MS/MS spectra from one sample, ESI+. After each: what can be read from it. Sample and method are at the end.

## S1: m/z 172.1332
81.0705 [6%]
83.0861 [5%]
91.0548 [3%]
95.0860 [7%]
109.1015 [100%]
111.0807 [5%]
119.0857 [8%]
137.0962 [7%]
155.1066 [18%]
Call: Composition C9H18NO2+; not identified further. Estimated probability 1.00. It comes off at 6.5 min.
Assigned peaks: 155.1066 C9H15O2+ (loss of NH3); 137.0962 C9H13O+ (loss of H2O + NH3); 119.0857 C9H11+ (loss of 2 H2O + NH3); 111.0807 C7H11O+ (loss of C2H7NO); 109.1015 C8H13+ (loss of CH5NO2); 95.0860 C7H11+ (loss of C2H7NO2); 83.0861 C6H11+ (loss of C3H7NO2); 81.0705 C6H9+ (loss of C3H9NO2)

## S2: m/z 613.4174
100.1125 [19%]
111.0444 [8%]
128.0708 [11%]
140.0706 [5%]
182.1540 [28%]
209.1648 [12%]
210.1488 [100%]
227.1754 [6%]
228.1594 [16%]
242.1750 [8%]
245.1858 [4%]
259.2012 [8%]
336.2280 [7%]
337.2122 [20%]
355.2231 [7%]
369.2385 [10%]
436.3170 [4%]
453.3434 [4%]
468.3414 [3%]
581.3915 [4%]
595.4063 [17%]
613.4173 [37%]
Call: Ion C31H57N4O8+, likely [M+H]+ of C31H56N4O8; structure open. Class: Fatty Acyls. Estimated probability 0.91. It comes off at 5.9 min.
Assigned peaks: 613.4173 C31H57N4O8+ (precursor); 595.4063 C31H55N4O7+ (loss of H2O); 436.3170 C24H42N3O4+ (loss of C7H15NO4); 369.2385 C19H33N2O5+; 355.2231 C18H31N2O5+; 337.2122 C18H29N2O4+; 336.2280 C18H30N3O3+; 242.1750 C13H24NO3+; 228.1594 C12H22NO3+; 227.1754 C12H23N2O2+; 210.1488 C12H20NO2+; 209.1648 C12H21N2O+; 182.1540 C11H20NO+; 140.0706 C7H10NO2+; 128.0708 C6H10NO2+; 111.0444 C6H7O2+; 100.1125 C6H14N+

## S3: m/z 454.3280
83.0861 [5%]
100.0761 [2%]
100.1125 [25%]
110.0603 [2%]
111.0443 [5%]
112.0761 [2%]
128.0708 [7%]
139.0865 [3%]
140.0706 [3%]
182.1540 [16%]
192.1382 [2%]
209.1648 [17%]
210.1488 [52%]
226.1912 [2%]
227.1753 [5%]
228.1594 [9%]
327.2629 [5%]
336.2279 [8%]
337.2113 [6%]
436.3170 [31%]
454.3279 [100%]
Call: Composition C24H44N3O5+; not identified further. Estimated probability 0.99. It comes off at 6.0 min.
Assigned peaks: 454.3279 C24H44N3O5+ (precursor); 436.3170 C24H42N3O4+ (loss of H2O); 336.2279 C18H30N3O3+ (loss of C6H14O2); 228.1594 C12H22NO3+; 227.1753 C12H23N2O2+; 226.1912 C12H24N3O+; 210.1488 C12H20NO2+; 209.1648 C12H21N2O+; 182.1540 C11H20NO+; 140.0706 C7H10NO2+; 139.0865 C7H11N2O+; 128.0708 C6H10NO2+; 111.0443 C6H7O2+; 100.1125 C6H14N+; 83.0861 C6H11+

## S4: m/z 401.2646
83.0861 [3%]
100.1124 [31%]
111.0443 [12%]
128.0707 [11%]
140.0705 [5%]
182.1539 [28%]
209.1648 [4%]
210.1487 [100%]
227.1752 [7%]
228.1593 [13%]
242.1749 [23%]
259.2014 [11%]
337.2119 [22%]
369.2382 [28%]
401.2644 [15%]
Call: Composition C20H37N2O6+; not identified further. Class: Fatty Acyls. Estimated probability 1.00. It comes off at 6.3 min.
Assigned peaks: 401.2644 C20H37N2O6+ (precursor); 369.2382 C19H33N2O5+ (loss of CH4O); 337.2119 C18H29N2O4+ (loss of C2H8O2); 259.2014 C13H27N2O3+ (loss of C7H10O3); 242.1749 C13H24NO3+ (loss of C7H13NO3); 228.1593 C12H22NO3+ (loss of C8H15NO3); 227.1752 C12H23N2O2+ (loss of C8H14O4); 210.1487 C12H20NO2+ (loss of C8H17NO4); 182.1539 C11H20NO+; 140.0705 C7H10NO2+; 128.0707 C6H10NO2+; 111.0443 C6H7O2+; 100.1124 C6H14N+

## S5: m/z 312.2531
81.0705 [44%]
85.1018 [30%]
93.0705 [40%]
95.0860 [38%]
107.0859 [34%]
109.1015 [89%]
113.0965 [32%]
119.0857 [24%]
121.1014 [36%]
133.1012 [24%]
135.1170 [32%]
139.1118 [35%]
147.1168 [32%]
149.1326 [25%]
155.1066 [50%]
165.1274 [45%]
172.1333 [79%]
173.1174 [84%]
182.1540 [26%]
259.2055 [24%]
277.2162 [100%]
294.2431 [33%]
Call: Composition C18H34NO3+; not identified further. Estimated probability 0.99. It comes off at 6.6 min.
Assigned peaks: 294.2431 C18H32NO2+ (loss of H2O); 277.2162 C18H29O2+ (loss of H2O + NH3); 259.2055 C18H27O+ (loss of 2 H2O + NH3); 182.1540 C11H20NO+ (loss of C7H14O2); 173.1174 C9H17O3+ (loss of C9H17N); 172.1333 C9H18NO2+ (loss of C9H16O); 165.1274 C11H17O+ (loss of C7H17NO2); 155.1066 C9H15O2+ (loss of C9H19NO); 149.1326 C11H17+ (loss of C7H17NO3); 147.1168 C11H15+ (loss of C7H19NO3); 139.1118 C9H15O+ (loss of C9H19NO2); 135.1170 C10H15+ (loss of C8H19NO3); 133.1012 C10H13+ (loss of C8H21NO3); 121.1014 C9H13+ (loss of C9H21NO3); 119.0857 C9H11+ (loss of C9H23NO3); 113.0965 C7H13O+ (loss of C11H21NO2); 109.1015 C8H13+; 107.0859 C8H11+; 95.0860 C7H11+; 93.0705 C7H9+; 85.1018 C6H13+; 81.0705 C6H9+

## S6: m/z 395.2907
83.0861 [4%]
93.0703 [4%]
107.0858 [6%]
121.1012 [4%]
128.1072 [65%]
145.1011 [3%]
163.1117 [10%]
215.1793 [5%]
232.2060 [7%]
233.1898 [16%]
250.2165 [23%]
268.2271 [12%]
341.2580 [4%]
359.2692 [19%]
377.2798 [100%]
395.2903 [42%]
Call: Composition C22H39N2O4+; not identified further. Estimated probability 1.00. It comes off at 6.4 min.
Assigned peaks: 395.2903 C22H39N2O4+ (precursor); 377.2798 C22H37N2O3+ (loss of H2O); 359.2692 C22H35N2O2+ (loss of 2 H2O); 268.2271 C16H30NO2+ (loss of C6H9NO2); 250.2165 C16H28NO+ (loss of C6H11NO3); 233.1898 C16H25O+ (loss of C6H14N2O3); 232.2060 C16H26N+ (loss of C6H13NO4); 215.1793 C16H23+ (loss of C6H16N2O4); 163.1117 C11H15O+; 128.1072 C7H14NO+; 121.1012 C9H13+; 107.0858 C8H11+; 93.0703 C7H9+

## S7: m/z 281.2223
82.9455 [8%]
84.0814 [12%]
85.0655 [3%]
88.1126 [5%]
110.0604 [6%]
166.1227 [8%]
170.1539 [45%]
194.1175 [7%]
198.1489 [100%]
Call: Composition C16H29N2O2+; not identified further. Estimated probability 0.99. It comes off at 6.4 min.
Assigned peaks: 198.1489 C11H20NO2+ (loss of C5H9N); 194.1175 C11H16NO2+ (loss of C5H13N); 170.1539 C10H20NO+ (loss of C6H9NO); 166.1227 C10H16NO+ (loss of C6H13NO); 110.0604 C6H8NO+ (loss of C10H21NO); 88.1126 C5H14N+ (loss of C11H15NO2); 84.0814 C5H10N+ (loss of C11H19NO2)

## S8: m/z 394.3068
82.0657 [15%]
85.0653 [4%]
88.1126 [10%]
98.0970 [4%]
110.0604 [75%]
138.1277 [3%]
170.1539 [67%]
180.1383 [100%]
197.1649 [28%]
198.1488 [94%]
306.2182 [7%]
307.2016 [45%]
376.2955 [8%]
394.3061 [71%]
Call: Composition C22H40N3O3+; not identified further. Estimated probability 0.97. It comes off at 6.1 min.
Assigned peaks: 394.3061 C22H40N3O3+ (precursor); 376.2955 C22H38N3O2+ (loss of H2O); 307.2016 C17H27N2O3+ (loss of C5H13N); 306.2182 C17H28N3O2+ (loss of C5H12O); 198.1488 C11H20NO2+ (loss of C11H20N2O); 197.1649 C11H21N2O+ (loss of C11H19NO2); 180.1383 C11H18NO+; 170.1539 C10H20NO+; 110.0604 C6H8NO+; 98.0970 C6H12N+; 88.1126 C5H14N+; 82.0657 C5H8N+

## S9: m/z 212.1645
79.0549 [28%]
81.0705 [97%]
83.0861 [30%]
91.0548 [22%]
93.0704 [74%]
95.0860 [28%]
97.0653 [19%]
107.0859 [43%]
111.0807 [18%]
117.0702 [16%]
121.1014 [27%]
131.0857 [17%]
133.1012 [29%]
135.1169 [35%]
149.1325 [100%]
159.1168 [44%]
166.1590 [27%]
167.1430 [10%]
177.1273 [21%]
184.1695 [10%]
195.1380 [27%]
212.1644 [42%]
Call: Composition C12H22NO2+; not identified further. Estimated probability 1.00. It comes off at 6.5 min.
Assigned peaks: 212.1644 C12H22NO2+ (precursor); 195.1380 C12H19O2+ (loss of NH3); 184.1695 C11H22NO+ (loss of CO); 177.1273 C12H17O+ (loss of H2O + NH3); 167.1430 C11H19O+ (loss of CH3NO); 166.1590 C11H20N+ (loss of CH2O2); 159.1168 C12H15+ (loss of 2 H2O + NH3); 149.1325 C11H17+ (loss of CH5NO2); 135.1169 C10H15+ (loss of C2H7NO2); 133.1012 C10H13+ (loss of C2H9NO2); 131.0857 C10H11+ (loss of C2H11NO2); 121.1014 C9H13+ (loss of C3H9NO2); 117.0702 C9H9+ (loss of C3H13NO2); 111.0807 C7H11O+ (loss of C5H11NO); 107.0859 C8H11+ (loss of C4H11NO2); 97.0653 C6H9O+ (loss of C6H13NO); 95.0860 C7H11+ (loss of C5H11NO2); 93.0704 C7H9+ (loss of C5H13NO2); 91.0548 C7H7+ (loss of C5H15NO2); 83.0861 C6H11+ (loss of C6H11NO2); 81.0705 C6H9+ (loss of C6H13NO2); 79.0549 C6H7+ (loss of C6H15NO2)

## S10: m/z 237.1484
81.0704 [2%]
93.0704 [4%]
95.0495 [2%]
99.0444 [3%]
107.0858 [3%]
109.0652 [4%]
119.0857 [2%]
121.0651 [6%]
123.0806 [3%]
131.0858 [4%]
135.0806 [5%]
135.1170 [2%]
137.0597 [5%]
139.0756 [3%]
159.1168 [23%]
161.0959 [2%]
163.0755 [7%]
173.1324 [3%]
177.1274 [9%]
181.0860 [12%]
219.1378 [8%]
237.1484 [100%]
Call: Ion C14H21O3+, likely [M+H]+ of C14H20O3; structure open. Estimated probability 0.90. It comes off at 6.6 min.
Assigned peaks: 237.1484 C14H21O3+ (precursor); 219.1378 C14H19O2+ (loss of H2O); 181.0860 C10H13O3+ (loss of C4H8); 177.1274 C12H17O+ (loss of C2H4O2); 173.1324 C13H17+ (loss of CH2O2 + H2O); 163.0755 C10H11O2+ (loss of C4H10O); 161.0959 C11H13O+ (loss of C3H8O2); 159.1168 C12H15+ (loss of C2H6O3); 139.0756 C8H11O2+ (loss of C6H10O); 137.0597 C8H9O2+ (loss of C6H12O); 135.1170 C10H15+ (loss of C4H6O3); 135.0806 C9H11O+ (loss of C5H10O2); 131.0858 C10H11+ (loss of C4H10O3); 123.0806 C8H11O+ (loss of C6H10O2); 121.0651 C8H9O+ (loss of C6H12O2); 119.0857 C9H11+ (loss of C5H10O3); 109.0652 C7H9O+ (loss of C7H12O2); 107.0858 C8H11+ (loss of C6H10O3); 99.0444 C5H7O2+ (loss of C9H14O); 95.0495 C6H7O+ (loss of C8H14O2); 93.0704 C7H9+ (loss of C7H12O3); 81.0704 C6H9+ (loss of C8H12O3)

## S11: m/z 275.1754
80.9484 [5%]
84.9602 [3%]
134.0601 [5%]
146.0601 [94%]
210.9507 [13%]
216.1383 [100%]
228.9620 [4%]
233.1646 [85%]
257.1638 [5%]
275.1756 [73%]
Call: Ion C16H23N2O2+, likely [M+H]+ of C16H22N2O2; structure open. Estimated probability 0.89. It comes off at 5.9 min.
Assigned peaks: 275.1756 C16H23N2O2+ (precursor); 233.1646 C14H21N2O+ (loss of C2H2O); 216.1383 C14H18NO+ (loss of C2H5NO); 146.0601 C9H8NO+ (loss of C7H15NO); 134.0601 C8H8NO+ (loss of C8H15NO)
Structure candidates for C16H22N2O2 [M+H]+, most likely first: CC(=O)NCCCCCCc1c[nH]c2ccc(O)cc12 (in silico), p=10%; none of these, p=90%

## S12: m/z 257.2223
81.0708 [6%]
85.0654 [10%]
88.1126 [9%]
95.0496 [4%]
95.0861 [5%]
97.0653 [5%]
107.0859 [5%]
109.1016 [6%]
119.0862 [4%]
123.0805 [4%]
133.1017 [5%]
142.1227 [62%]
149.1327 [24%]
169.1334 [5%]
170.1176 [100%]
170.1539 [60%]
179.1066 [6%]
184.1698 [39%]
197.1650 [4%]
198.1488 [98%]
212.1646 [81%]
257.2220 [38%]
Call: Ion C14H29N2O2+, likely [M+H]+ of C14H28N2O2; structure open. Estimated probability 0.93. It comes off at 6.4 min.
Assigned peaks: 257.2220 C14H29N2O2+ (precursor); 212.1646 C12H22NO2+ (loss of C2H7N); 198.1488 C11H20NO2+ (loss of C3H9N); 184.1698 C11H22NO+ (loss of C3H7NO); 170.1539 C10H20NO+ (loss of C4H9NO); 170.1176 C9H16NO2+ (loss of C5H13N); 169.1334 C9H17N2O+ (loss of C5H12O); 149.1327 C11H17+ (loss of C3H12N2O2); 142.1227 C8H16NO+ (loss of C6H13NO); 133.1017 C10H13+ (loss of C4H16N2O2); 123.0805 C8H11O+ (loss of C6H18N2O); 119.0862 C9H11+ (loss of C5H18N2O2); 109.1016 C8H13+ (loss of C6H16N2O2); 107.0859 C8H11+ (loss of C6H18N2O2); 97.0653 C6H9O+ (loss of C8H20N2O); 95.0861 C7H11+ (loss of C7H18N2O2); 95.0496 C6H7O+ (loss of C8H22N2O); 88.1126 C5H14N+ (loss of C9H15NO2); 85.0654 C5H9O+ (loss of C9H20N2O); 81.0708 C6H9+ (loss of C8H20N2O2)

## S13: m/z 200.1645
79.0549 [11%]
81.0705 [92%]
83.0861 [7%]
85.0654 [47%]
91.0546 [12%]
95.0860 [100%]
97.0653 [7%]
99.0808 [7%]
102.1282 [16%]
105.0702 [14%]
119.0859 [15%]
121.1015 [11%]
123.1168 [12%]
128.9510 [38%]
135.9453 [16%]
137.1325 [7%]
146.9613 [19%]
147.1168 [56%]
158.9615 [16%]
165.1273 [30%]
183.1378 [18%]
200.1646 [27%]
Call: Composition C11H22NO2+; not identified further. Estimated probability 0.96. It comes off at 6.3 min.
Assigned peaks: 200.1646 C11H22NO2+ (precursor); 183.1378 C11H19O2+ (loss of NH3); 165.1273 C11H17O+ (loss of H2O + NH3); 147.1168 C11H15+ (loss of 2 H2O + NH3); 137.1325 C10H17+ (loss of CH5NO2); 123.1168 C9H15+ (loss of C2H7NO2); 121.1015 C9H13+ (loss of C2H9NO2); 119.0859 C9H11+ (loss of C2H11NO2); 105.0702 C8H9+ (loss of C3H13NO2); 102.1282 C6H16N+ (loss of C5H6O2); 99.0808 C6H11O+ (loss of C5H11NO); 97.0653 C6H9O+ (loss of C5H13NO); 95.0860 C7H11+ (loss of C4H11NO2); 91.0546 C7H7+ (loss of C4H15NO2); 85.0654 C5H9O+ (loss of C6H13NO); 83.0861 C6H11+ (loss of C5H11NO2); 81.0705 C6H9+ (loss of C5H13NO2); 79.0549 C6H7+ (loss of C5H15NO2)

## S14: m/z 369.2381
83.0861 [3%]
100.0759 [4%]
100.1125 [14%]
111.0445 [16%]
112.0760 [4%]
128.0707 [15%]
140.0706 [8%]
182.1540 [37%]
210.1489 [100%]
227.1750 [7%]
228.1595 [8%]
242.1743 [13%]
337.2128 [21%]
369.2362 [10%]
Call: Composition C19H33N2O5+; not identified further. Estimated probability 0.99. It comes off at 6.3 min.
Assigned peaks: 369.2362 C19H33N2O5+ (precursor); 337.2128 C18H29N2O4+ (loss of CH4O); 228.1595 C12H22NO3+ (loss of C7H11NO2); 227.1750 C12H23N2O2+ (loss of C7H10O3); 210.1489 C12H20NO2+ (loss of C7H13NO3); 182.1540 C11H20NO+ (loss of C8H13NO4); 140.0706 C7H10NO2+; 128.0707 C6H10NO2+; 112.0760 C6H10NO+; 111.0445 C6H7O2+; 100.1125 C6H14N+; 100.0759 C5H10NO+

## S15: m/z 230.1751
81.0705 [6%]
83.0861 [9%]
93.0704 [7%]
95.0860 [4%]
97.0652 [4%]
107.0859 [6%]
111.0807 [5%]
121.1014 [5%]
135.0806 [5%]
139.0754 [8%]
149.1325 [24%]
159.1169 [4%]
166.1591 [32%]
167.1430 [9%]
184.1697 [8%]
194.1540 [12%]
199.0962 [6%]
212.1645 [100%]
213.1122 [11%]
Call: Ion C12H24NO3+, likely [M+H]+ of C12H23NO3; structure open. Class: Fatty Acyls. Estimated probability 0.98. It comes off at 6.5 min.
Assigned peaks: 212.1645 C12H22NO2+ (loss of H2O); 194.1540 C12H20NO+ (loss of 2 H2O); 184.1697 C11H22NO+ (loss of CH2O2); 167.1430 C11H19O+ (loss of CH5NO2); 166.1591 C11H20N+ (loss of CH2O2 + H2O); 149.1325 C11H17+ (loss of CH7NO3); 135.0806 C9H11O+ (loss of C3H13NO2); 121.1014 C9H13+ (loss of C3H11NO3); 111.0807 C7H11O+ (loss of C5H13NO2); 107.0859 C8H11+ (loss of C4H13NO3); 93.0704 C7H9+ (loss of C5H15NO3); 83.0861 C6H11+ (loss of C6H13NO3); 81.0705 C6H9+ (loss of C6H15NO3)
Structure candidates for C12H23NO3 [M+H]+, most likely first: 12-amino-12-oxododecanoic acid, NC(=O)CCCCCCCCCCC(=O)O (in silico), p=21%; none of these, p=79%

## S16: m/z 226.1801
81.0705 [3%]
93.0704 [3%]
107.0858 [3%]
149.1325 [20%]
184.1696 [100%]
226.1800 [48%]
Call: Composition C13H24NO2+; not identified further. Estimated probability 1.00. It comes off at 6.5 min.
Assigned peaks: 226.1800 C13H24NO2+ (precursor); 184.1696 C11H22NO+ (loss of C2H2O); 149.1325 C11H17+ (loss of C2H7NO2)

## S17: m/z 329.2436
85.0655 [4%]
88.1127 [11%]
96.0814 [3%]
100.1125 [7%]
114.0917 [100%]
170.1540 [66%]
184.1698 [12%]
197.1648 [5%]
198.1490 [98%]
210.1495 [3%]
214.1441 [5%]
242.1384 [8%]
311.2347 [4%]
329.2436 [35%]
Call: Ion C17H33N2O4+, likely [M+H]+ of C17H32N2O4; structure open. Class: Fatty Acyls. Estimated probability 0.99. It comes off at 6.0 min.
Assigned peaks: 329.2436 C17H33N2O4+ (precursor); 311.2347 C17H31N2O3+ (loss of H2O); 242.1384 C12H20NO4+ (loss of C5H13N); 214.1441 C11H20NO3+ (loss of C6H13NO); 198.1490 C11H20NO2+ (loss of C6H13NO2); 197.1648 C11H21N2O+ (loss of C6H12O3); 184.1698 C11H22NO+ (loss of C6H11NO3); 170.1540 C10H20NO+ (loss of C7H13NO3); 114.0917 C6H12NO+; 100.1125 C6H14N+; 88.1127 C5H14N+
Structure candidates for C17H32N2O4 [M+H]+, most likely first: CCCCCNC(=O)CCCCC(=O)NCCCCCC(=O)O (in silico), p=21%; none of these, p=79%

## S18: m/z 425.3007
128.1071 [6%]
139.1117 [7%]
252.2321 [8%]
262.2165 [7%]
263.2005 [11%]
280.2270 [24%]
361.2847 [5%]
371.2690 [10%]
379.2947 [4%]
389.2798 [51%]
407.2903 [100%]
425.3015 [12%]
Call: Composition C23H41N2O5+; not identified further. Estimated probability 1.00. It comes off at 6.3 min.
Assigned peaks: 425.3015 C23H41N2O5+ (precursor); 407.2903 C23H39N2O4+ (loss of H2O); 389.2798 C23H37N2O3+ (loss of 2 H2O); 371.2690 C23H35N2O2+ (loss of 3 H2O); 361.2847 C22H37N2O2+ (loss of CH2O2 + H2O); 280.2270 C17H30NO2+ (loss of C6H11NO3); 263.2005 C17H27O2+ (loss of C6H14N2O3); 262.2165 C17H28NO+ (loss of C6H13NO4); 252.2321 C16H30NO+ (loss of C7H11NO4); 139.1117 C9H15O+; 128.1071 C7H14NO+

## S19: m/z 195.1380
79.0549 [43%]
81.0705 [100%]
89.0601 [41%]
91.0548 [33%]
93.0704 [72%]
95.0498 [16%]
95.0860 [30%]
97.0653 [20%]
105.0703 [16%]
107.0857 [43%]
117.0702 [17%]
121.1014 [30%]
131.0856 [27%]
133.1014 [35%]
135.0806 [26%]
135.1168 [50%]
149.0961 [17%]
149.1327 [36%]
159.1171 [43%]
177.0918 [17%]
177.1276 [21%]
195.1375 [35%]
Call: Composition C12H19O2+; not identified further. Estimated probability 1.00. It comes off at 6.5 min.
Assigned peaks: 195.1375 C12H19O2+ (precursor); 177.1276 C12H17O+ (loss of H2O); 159.1171 C12H15+ (loss of 2 H2O); 149.1327 C11H17+ (loss of CH2O2); 149.0961 C10H13O+ (loss of C2H6O); 135.1168 C10H15+ (loss of C2H4O2); 135.0806 C9H11O+ (loss of C3H8O); 133.1014 C10H13+ (loss of C2H6O2); 131.0856 C10H11+ (loss of C2H8O2); 121.1014 C9H13+ (loss of C3H6O2); 117.0702 C9H9+ (loss of C3H10O2); 107.0857 C8H11+ (loss of C4H8O2); 105.0703 C8H9+ (loss of C4H10O2); 97.0653 C6H9O+ (loss of C6H10O); 95.0860 C7H11+ (loss of C5H8O2); 95.0498 C6H7O+ (loss of C6H12O); 93.0704 C7H9+ (loss of C5H10O2); 91.0548 C7H7+ (loss of C5H12O2); 81.0705 C6H9+ (loss of C6H10O2); 79.0549 C6H7+ (loss of C6H12O2)

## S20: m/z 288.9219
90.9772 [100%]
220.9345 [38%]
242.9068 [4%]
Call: Unknown. It comes off at 5.9 min.

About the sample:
Source given for the study: environmental samples
MS platform: Q Exactive
Preparation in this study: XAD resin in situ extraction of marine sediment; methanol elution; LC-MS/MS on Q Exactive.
Sample metadata: extract: XAD resin in situ extraction; material: marine sediment
Dataset: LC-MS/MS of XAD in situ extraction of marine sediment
Tags: XAD resine, Marine sediment, LC-MS/MS
MassIVE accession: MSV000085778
